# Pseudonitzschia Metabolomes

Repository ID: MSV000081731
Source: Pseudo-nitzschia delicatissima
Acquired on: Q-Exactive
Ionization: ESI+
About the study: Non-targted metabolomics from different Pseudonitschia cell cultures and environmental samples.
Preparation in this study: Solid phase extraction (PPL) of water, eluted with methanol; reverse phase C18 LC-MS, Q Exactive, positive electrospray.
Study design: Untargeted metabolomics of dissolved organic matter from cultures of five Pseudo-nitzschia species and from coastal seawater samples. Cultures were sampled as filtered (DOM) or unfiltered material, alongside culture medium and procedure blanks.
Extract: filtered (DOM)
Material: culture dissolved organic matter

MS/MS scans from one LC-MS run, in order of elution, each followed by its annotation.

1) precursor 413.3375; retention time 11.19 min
109.1013 8 C8H13+
121.1014 5 C9H13+
136.1122 37 C9H14N+
137.0963 6 C9H13O+
150.0914 9 C9H12NO+
155.1068 19 C9H15O2+
164.1072 21 C10H14NO+
168.1023 16 C9H14NO2+
182.1178 39 C10H16NO2+
192.1021 7 C11H14NO2+
200.1283 13 C10H18NO3+
210.1128 67 C11H16NO3+
228.1234 100 C11H18NO4+ loss of C12H27N
266.1753 26
Annotation?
Tentative composition C23H45N2O4+. Estimated probability 0.78.

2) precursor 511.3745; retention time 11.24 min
147.1168 5 C11H15+
174.1279 5 C12H16N+
175.1120 12 C12H15O+
202.1228 31 C13H16NO+
203.1065 5 C13H15O2+
220.1338 11 C13H18NO2+
221.1177 9 C13H17O3+
230.1181 6 C14H16NO2+
248.1283 100 C14H18NO3+
266.1387 74 C14H20NO4+
322.2012 17 C18H28NO4+ loss of C10H23NO2
378.2657 7 C22H36NO4+ loss of C6H15NO2
What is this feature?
Ion formula C28H51N2O6+; adduct and structure open. Another ion of the same compound would help confirm this. Estimated probability 0.94.

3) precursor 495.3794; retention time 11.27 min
137.1075 6 C8H13N2+
151.1232 19 C9H15N2+
179.1181 29 C10H15N2O+
180.1025 6 C10H14NO2+
197.1289 44 C10H17N2O2+
211.1076 9 C10H15N2O3+
225.1237 74 C11H17N2O3+
243.1344 10 C11H19N2O4+
253.1913 33 C14H25N2O2+
281.1859 96 C15H25N2O3+
292.2270 6 C18H30NO2+
299.1964 57 C15H27N2O4+ loss of C13H24O
309.2531 29 C18H33N2O2+ loss of C10H18O3
337.2489 23 C19H33N2O3+ loss of C9H18O2
383.2568 13
393.3109 9 C23H41N2O3+ loss of C5H10O2
411.3225 100 C23H43N2O4+ loss of C5H8O
495.3805 79 C28H51N2O5+ precursor
What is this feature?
Ion formula C28H51N2O5+; adduct and structure open. Estimated probability 0.95.

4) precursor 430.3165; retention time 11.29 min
87.0442 6 C4H7O2+
93.0700 7 C7H9+
95.0857 6 C7H11+
100.0759 9
121.0651 25 C8H9O+
123.0806 22 C8H11O+
139.0755 20 C8H11O2+
149.0602 56 C9H9O2+
167.0705 60 C9H11O3+
181.0859 8 C10H13O3+
185.0810 51 C9H13O4+
195.0652 100 C10H11O4+
199.0973 20 C10H15O4+
213.0768 16 C10H13O5+
227.0917 18 C11H15O5+
241.1445 18 C13H21O4+ loss of C10H23NO2
251.1062 8
269.1379 42
What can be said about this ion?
Ion C23H44NO6+, likely [M+NH4]+ of C23H40O6; structure open. Estimated probability 0.99.

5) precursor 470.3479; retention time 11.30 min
121.0651 9 C8H9O+
137.0597 10 C8H9O2+
149.0601 9 C9H9O2+
165.0549 15 C9H9O3+
183.0654 11 C9H11O4+
193.0497 46 C10H9O4+
211.0604 100 C10H11O5+
229.0709 18 C10H13O6+
Identity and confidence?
Ion C26H48NO6+, likely [M+NH4]+ of C26H44O6; structure open. Estimated probability 0.99.
